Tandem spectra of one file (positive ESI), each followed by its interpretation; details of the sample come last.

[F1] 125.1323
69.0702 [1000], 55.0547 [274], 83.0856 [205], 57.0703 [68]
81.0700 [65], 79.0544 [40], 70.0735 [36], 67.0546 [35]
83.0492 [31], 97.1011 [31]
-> The ion is C9H17+. tR 7.1 min.
Fragment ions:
83.0856 C6H11+
81.0700 C6H9+
69.0702 C5H9+
57.0703 C4H9+
55.0547 C4H7+

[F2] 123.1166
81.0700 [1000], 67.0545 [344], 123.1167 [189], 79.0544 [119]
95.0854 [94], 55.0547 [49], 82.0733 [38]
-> The ion is C9H15+. tR 7.2 min.
Fragment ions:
123.1167 C9H15+ precursor
95.0854 C7H11+
81.0700 C6H9+
79.0544 C6H7+
67.0545 C5H7+
55.0547 C4H7+

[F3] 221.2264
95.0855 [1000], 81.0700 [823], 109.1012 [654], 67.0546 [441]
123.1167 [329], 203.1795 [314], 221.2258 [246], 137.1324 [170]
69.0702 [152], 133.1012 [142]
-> The ion is C16H29+. tR 7.2 min.
Fragment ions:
221.2258 C16H29+ precursor
137.1324 C10H17+
123.1167 C9H15+
109.1012 C8H13+
95.0855 C7H11+
81.0700 C6H9+
69.0702 C5H9+
67.0546 C5H7+

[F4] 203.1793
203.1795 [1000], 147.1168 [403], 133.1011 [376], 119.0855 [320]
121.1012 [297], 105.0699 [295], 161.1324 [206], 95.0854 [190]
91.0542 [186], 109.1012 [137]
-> The ion is C15H23+. Possibly an in-source product of F3. tR 7.2 min.
Fragment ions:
203.1795 C15H23+ precursor
161.1324 C12H17+
147.1168 C11H15+
133.1011 C10H13+
119.0855 C9H11+
109.1012 C8H13+
105.0699 C8H9+
95.0854 C7H11+
91.0542 C7H7+

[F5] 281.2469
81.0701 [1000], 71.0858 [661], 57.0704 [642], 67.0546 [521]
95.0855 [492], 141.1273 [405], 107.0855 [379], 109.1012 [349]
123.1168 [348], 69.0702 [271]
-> The ion is C18H33O2+. Class: Fatty Acyls. tR 7.2 min.
Fragment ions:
141.1273 C9H17O+
123.1168 C9H15+
109.1012 C8H13+
107.0855 C8H11+
95.0855 C7H11+
81.0701 C6H9+
71.0858 C5H11+
69.0702 C5H9+
67.0546 C5H7+
57.0704 C4H9+

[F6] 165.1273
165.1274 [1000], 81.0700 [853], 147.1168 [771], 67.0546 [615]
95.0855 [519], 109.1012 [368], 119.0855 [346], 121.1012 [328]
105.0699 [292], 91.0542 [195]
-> The ion is C11H17O+. tR 7.2 min.
Fragment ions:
165.1274 C11H17O+ precursor
147.1168 C11H15+
119.0855 C9H11+
109.1012 C8H13+
105.0699 C8H9+
95.0855 C7H11+
91.0542 C7H7+
81.0700 C6H9+
67.0546 C5H7+

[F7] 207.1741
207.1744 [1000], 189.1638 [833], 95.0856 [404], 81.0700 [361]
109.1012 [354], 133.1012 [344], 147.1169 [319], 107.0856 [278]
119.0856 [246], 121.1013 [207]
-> The ion is C14H23O+. tR 7.2 min.
Fragment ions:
207.1744 C14H23O+ precursor
189.1638 C14H21+
147.1169 C11H15+
133.1012 C10H13+
119.0856 C9H11+
109.1012 C8H13+
107.0856 C8H11+
95.0856 C7H11+
81.0700 C6H9+

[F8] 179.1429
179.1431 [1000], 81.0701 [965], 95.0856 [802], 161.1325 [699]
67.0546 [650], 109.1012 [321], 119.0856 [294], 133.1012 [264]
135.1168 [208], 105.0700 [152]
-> The ion is C12H19O+. tR 7.2 min.
Fragment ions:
179.1431 C12H19O+ precursor
161.1325 C12H17+
135.1168 C10H15+
133.1012 C10H13+
119.0856 C9H11+
109.1012 C8H13+
105.0700 C8H9+
95.0856 C7H11+
81.0701 C6H9+
67.0546 C5H7+

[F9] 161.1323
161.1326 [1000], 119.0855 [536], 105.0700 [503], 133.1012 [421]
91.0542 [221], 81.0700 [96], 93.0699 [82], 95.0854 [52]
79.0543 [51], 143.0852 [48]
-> The ion is C12H17+. tR 7.3 min.
Fragment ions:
161.1326 C12H17+ precursor
133.1012 C10H13+
119.0855 C9H11+
105.0700 C8H9+
95.0854 C7H11+
93.0699 C7H9+
91.0542 C7H7+
81.0700 C6H9+
79.0543 C6H7+

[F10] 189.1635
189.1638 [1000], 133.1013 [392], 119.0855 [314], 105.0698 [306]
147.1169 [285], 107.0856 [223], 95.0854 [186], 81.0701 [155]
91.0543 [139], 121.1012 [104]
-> The ion is C14H21+. tR 7.3 min.
Fragment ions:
189.1638 C14H21+ precursor
147.1169 C11H15+
133.1013 C10H13+
119.0855 C9H11+
107.0856 C8H11+
105.0698 C8H9+
95.0854 C7H11+
91.0543 C7H7+
81.0701 C6H9+

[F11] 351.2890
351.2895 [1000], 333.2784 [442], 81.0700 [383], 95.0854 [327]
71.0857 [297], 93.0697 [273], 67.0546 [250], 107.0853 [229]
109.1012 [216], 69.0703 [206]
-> Level 3: related to FA 18:3;O, with +C4H8 (+56.0626 Da). 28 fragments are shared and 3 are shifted. That gives C22H38O3 ([M+H]+). Suggests C4H8 more (longer chain). The link is tentative. tR 7.3 min.
Fragment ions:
351.2895 C22H39O3+ precursor
333.2784 C22H37O2+
109.1012 C8H13+
107.0853 C8H11+
95.0854 C7H11+
93.0697 C7H9+
81.0700 C6H9+
71.0857 C5H11+
69.0703 C5H9+
67.0546 C5H7+

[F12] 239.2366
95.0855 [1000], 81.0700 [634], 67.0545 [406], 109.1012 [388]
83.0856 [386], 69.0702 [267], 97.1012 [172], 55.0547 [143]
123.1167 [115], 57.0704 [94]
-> The ion is C16H31O+. tR 7.3 min.
Fragment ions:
123.1167 C9H15+
109.1012 C8H13+
97.1012 C7H13+
95.0855 C7H11+
83.0856 C6H11+
81.0700 C6H9+
69.0702 C5H9+
67.0545 C5H7+
57.0704 C4H9+
55.0547 C4H7+

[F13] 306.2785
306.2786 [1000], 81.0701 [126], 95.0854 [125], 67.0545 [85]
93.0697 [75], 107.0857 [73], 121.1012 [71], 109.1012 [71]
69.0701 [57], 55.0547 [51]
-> The ion is C20H36NO+. tR 7.3 min.
Fragment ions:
306.2786 C20H36NO+ precursor
109.1012 C8H13+
107.0857 C8H11+
95.0854 C7H11+
93.0697 C7H9+
81.0701 C6H9+
69.0701 C5H9+
67.0545 C5H7+
55.0547 C4H7+

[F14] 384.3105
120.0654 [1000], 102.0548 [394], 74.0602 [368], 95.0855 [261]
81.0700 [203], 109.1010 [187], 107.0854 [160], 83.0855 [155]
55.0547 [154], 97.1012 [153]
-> The ion is C22H42NO4+. tR 7.3 min.
Fragment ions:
120.0654 C4H10NO3+
109.1010 C8H13+
107.0854 C8H11+
102.0548 C4H8NO2+
97.1012 C7H13+
95.0855 C7H11+
83.0855 C6H11+
81.0700 C6H9+
74.0602 C3H8NO+
55.0547 C4H7+

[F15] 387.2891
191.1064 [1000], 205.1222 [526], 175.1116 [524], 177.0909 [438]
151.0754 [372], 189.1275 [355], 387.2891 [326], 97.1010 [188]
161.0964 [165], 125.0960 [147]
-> Best ion formula, uncertain: C25H39O3+. tR 7.4 min.
Fragment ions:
387.2891 C25H39O3+ precursor
205.1222 C13H17O2+
191.1064 C12H15O2+
189.1275 C13H17O+
177.0909 C11H13O2+
175.1116 C12H15O+
161.0964 C11H13O+
151.0754 C9H11O2+
125.0960 C8H13O+
97.1010 C7H13+

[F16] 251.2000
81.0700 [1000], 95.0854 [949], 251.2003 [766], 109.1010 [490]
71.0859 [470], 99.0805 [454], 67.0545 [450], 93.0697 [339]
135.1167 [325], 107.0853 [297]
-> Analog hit: FA 18:2;O | [M+H-H2O]+ | delta -28.0313 | -C2H4. (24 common, 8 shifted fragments) That gives C16H27O2+. The link is tentative. tR 7.4 min.
Fragment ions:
251.2003 C16H27O2+ precursor
135.1167 C10H15+
109.1010 C8H13+
107.0853 C8H11+
99.0805 C6H11O+
95.0854 C7H11+
93.0697 C7H9+
81.0700 C6H9+
71.0859 C5H11+
67.0545 C5H7+

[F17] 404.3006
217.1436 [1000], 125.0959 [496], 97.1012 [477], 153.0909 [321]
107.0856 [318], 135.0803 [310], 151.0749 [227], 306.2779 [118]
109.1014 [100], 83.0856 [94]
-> Ion C21H42NO6+, likely [M+NH4]+ of C21H38O6; structure open. tR 7.4 min.
Candidates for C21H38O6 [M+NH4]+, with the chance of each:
CCOC(=O)CCCCCCCOC(=O)CCCCCCCC(=O)OCC (in silico), p=12%
CCOC(=O)CCCCCCCC(=O)OCCCCCCCCCC(=O)O (in silico), p=7%
other, p=81%
Fragment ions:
306.2779 C20H36NO+
217.1436 C11H21O4+
153.0909 C9H13O2+
151.0749 C9H11O2+
135.0803 C9H11O+
125.0959 C8H13O+
109.1014 C8H13+
107.0856 C8H11+
97.1012 C7H13+
83.0856 C6H11+

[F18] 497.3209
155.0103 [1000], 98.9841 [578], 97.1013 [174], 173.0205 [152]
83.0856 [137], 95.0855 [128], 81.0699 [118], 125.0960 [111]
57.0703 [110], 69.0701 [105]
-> [M+H]+ of LPG O-18:1, C24H49O8P. tR 7.5 min.
Fragment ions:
173.0205 C3H10O6P+
155.0103 C3H8O5P+
125.0960 C8H13O+
98.9841 H4O4P+
97.1013 C7H13+
95.0855 C7H11+
83.0856 C6H11+
81.0699 C6H9+
69.0701 C5H9+
57.0703 C4H9+

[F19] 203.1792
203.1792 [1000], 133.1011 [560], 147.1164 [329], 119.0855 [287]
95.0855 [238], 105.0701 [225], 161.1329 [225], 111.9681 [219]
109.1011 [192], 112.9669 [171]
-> The ion is C15H23+. tR 7.7 min.
Fragment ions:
203.1792 C15H23+ precursor
161.1329 C12H17+
147.1164 C11H15+
133.1011 C10H13+
119.0855 C9H11+
109.1011 C8H13+
105.0701 C8H9+
95.0855 C7H11+

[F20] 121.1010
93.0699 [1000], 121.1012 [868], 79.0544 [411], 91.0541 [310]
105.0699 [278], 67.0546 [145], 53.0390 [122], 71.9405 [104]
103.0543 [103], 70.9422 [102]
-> The ion is C9H13+. tR 7.8 min.
Fragment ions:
105.0699 C8H9+
93.0699 C7H9+
91.0541 C7H7+
79.0544 C6H7+
67.0546 C5H7+
53.0390 C4H5+

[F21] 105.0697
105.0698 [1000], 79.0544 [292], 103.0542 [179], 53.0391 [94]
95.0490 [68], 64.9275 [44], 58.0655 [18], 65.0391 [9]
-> The ion is C8H9+. tR 7.9 min.
Fragment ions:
105.0698 C8H9+ precursor
79.0544 C6H7+
53.0391 C4H5+

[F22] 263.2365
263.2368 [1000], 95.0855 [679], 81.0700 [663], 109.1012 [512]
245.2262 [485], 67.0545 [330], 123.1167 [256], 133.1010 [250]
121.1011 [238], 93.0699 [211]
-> The ion is C18H31O+. Possibly formed in the source. tR 7.9 min.
Fragment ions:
263.2368 C18H31O+ precursor
245.2262 C18H29+
133.1010 C10H13+
123.1167 C9H15+
109.1012 C8H13+
95.0855 C7H11+
93.0699 C7H9+
81.0700 C6H9+
67.0545 C5H7+

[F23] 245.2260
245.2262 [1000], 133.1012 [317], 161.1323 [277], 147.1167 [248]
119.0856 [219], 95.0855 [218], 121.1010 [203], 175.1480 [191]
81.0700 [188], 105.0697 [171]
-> The ion is C18H29+. Possibly an in-source product of F22. tR 7.9 min.
Fragment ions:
245.2262 C18H29+ precursor
175.1480 C13H19+
161.1323 C12H17+
147.1167 C11H15+
133.1012 C10H13+
119.0856 C9H11+
105.0697 C8H9+
95.0855 C7H11+
81.0700 C6H9+

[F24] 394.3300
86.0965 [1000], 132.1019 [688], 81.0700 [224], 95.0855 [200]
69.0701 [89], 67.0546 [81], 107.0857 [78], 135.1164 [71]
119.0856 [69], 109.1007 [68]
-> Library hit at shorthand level: FA 18:2 amide of leucine | C24H43NO3 | [M+H]+. The chain is known only by its carbons and double bonds. tR 7.9 min.
Fragment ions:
135.1164 C10H15+
132.1019 C6H14NO2+
119.0856 C9H11+
109.1007 C8H13+
107.0857 C8H11+
95.0855 C7H11+
86.0965 C5H12N+
81.0700 C6H9+
69.0701 C5H9+
67.0546 C5H7+

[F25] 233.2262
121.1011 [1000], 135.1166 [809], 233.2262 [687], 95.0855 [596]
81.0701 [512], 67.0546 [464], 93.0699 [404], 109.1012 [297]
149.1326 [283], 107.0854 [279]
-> The ion is C17H29+. tR 7.9 min.
Fragment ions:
233.2262 C17H29+ precursor
149.1326 C11H17+
135.1166 C10H15+
109.1012 C8H13+
107.0854 C8H11+
95.0855 C7H11+
93.0699 C7H9+
81.0701 C6H9+
67.0546 C5H7+

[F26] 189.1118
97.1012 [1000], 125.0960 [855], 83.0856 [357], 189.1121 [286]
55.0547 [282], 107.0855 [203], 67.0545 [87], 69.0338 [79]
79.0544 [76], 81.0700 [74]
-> Ion C9H17O4+, likely [M+H]+ of C9H16O4; structure open. Class: Fatty Acyls. tR 8.0 min.
Candidates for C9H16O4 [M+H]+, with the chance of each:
Azelaic acid, O=C(O)CCCCCCCC(=O)O, p=26%
3-ethylheptanedioic acid, CCC(CCCC(=O)O)CC(=O)O, p=3%
3,4-dimethylheptanedioic acid, CC(CCC(=O)O)C(C)CC(=O)O, p=3%
other, p=68%
Fragment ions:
189.1121 C9H17O4+ precursor
125.0960 C8H13O+
107.0855 C8H11+
97.1012 C7H13+
83.0856 C6H11+
81.0700 C6H9+
79.0544 C6H7+
69.0338 C4H5O+
67.0545 C5H7+
55.0547 C4H7+

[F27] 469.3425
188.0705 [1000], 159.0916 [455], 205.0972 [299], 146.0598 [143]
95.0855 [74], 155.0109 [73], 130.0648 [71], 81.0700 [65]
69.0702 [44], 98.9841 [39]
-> Ion C29H45N2O3+, likely [M+H]+ of C29H44N2O3; structure open. tR 8.0 min.
Fragment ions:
205.0972 C11H13N2O2+
188.0705 C11H10NO2+
159.0916 C10H11N2+
146.0598 C9H8NO+
130.0648 C9H8N+
95.0855 C7H11+
81.0700 C6H9+
69.0702 C5H9+

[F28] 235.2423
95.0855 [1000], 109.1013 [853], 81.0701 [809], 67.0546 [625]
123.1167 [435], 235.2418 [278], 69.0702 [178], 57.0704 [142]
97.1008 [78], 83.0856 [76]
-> The ion is C17H31+. tR 8.1 min.
Candidates, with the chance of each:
heptadeca-8,10-dien-7-ol, CCCCCCC=CC=CC(O)CCCCCC as [M+H-H2O]+, p=14%
heptadeca-9,11-dien-8-ol, CCCCCC=CC=CC(O)CCCCCCC as [M+H-H2O]+, p=14%
heptadeca-7,9-dien-6-ol, CCCCCCCC=CC=CC(O)CCCCC as [M+H-H2O]+, p=13%
3Z,6Z,9Z-Heptadecatriene, CCC=CCC=CCC=CCCCCCCC as [M+H]+, p=8%
other, p=51%
Fragment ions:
235.2418 C17H31+ precursor
123.1167 C9H15+
109.1013 C8H13+
97.1008 C7H13+
95.0855 C7H11+
83.0856 C6H11+
81.0701 C6H9+
69.0702 C5H9+
67.0546 C5H7+
57.0704 C4H9+

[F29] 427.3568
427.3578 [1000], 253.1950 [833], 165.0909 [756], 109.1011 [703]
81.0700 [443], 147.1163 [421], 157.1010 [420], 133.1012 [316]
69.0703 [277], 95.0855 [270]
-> The ion is C29H47O2+. tR 8.2 min.
Fragment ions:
427.3578 C29H47O2+ precursor
253.1950 C19H25+
165.0909 C10H13O2+
157.1010 C12H13+
147.1163 C11H15+
133.1012 C10H13+
109.1011 C8H13+
95.0855 C7H11+
81.0700 C6H9+
69.0703 C5H9+

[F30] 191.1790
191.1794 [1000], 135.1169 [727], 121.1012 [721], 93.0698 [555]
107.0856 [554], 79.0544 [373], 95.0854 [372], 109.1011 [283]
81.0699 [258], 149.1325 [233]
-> The ion is C14H23+. tR 8.3 min.
Fragment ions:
191.1794 C14H23+ precursor
149.1325 C11H17+
135.1169 C10H15+
109.1011 C8H13+
107.0856 C8H11+
95.0854 C7H11+
93.0698 C7H9+
81.0699 C6H9+
79.0544 C6H7+

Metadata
Species: Homo sapiens
MS platform: Q Exactive
Study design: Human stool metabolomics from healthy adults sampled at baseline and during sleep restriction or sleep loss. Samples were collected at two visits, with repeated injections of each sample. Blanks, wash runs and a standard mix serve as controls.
Run details: material: stool; treatment: sleep restriction/sleep loss; extract: ethanol-water (9:1); method: C18 reverse phase, positive mode, Q Exactive; time: visit 2
Data set: ONR Primary - Stool
Accession: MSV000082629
